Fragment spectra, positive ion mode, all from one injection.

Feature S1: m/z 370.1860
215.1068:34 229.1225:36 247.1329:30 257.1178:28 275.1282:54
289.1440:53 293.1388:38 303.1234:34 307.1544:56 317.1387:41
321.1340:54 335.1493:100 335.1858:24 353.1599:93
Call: Ion C18H28NO7+, likely [M+NH4]+ of C18H24O7; structure open. Elutes at 6.4 min.
Peak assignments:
  m/z 353.1599 C18H25O7+
  m/z 335.1493 C18H23O6+
  m/z 321.1340 C17H21O6+
  m/z 317.1387 C18H21O5+
  m/z 307.1544 C17H23O5+
  m/z 303.1234 C17H19O5+
  m/z 293.1388 C16H21O5+
  m/z 289.1440 C17H21O4+
  m/z 275.1282 C16H19O4+
  m/z 257.1178 C16H17O3+
  m/z 247.1329 C15H19O3+
  m/z 229.1225 C15H17O2+

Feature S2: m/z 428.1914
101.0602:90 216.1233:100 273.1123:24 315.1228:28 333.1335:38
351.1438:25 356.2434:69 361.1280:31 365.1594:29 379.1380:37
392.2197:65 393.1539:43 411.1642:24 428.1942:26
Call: Ion formula C20H30NO9+; adduct and structure open. Elutes at 6.4 min.
Peak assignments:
  m/z 428.1942 C20H30NO9+ precursor
  m/z 333.1335 C18H21O6+
  m/z 315.1228 C18H19O5+
  m/z 216.1233 C10H18NO4+
  m/z 101.0602 C5H9O2+

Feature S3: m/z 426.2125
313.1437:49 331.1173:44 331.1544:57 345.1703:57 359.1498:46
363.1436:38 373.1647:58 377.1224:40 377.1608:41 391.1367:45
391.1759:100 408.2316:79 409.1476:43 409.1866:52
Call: Ion C21H32NO8+, likely [M+NH4]+ of C21H28O8; structure open. Elutes at 6.4 min.
Peak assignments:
  m/z 409.1866 C21H29O8+
  m/z 391.1759 C21H27O7+
  m/z 377.1608 C20H25O7+
  m/z 359.1498 C20H23O6+
  m/z 345.1703 C20H25O5+
  m/z 331.1544 C19H23O5+
  m/z 313.1437 C19H21O4+

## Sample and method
Source given for the study: environmental samples
Acquired on: Q Exactive
Preparation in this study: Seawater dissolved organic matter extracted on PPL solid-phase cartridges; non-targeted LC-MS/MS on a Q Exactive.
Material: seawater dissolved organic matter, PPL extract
Extract: PPL solid-phase extraction
Setting: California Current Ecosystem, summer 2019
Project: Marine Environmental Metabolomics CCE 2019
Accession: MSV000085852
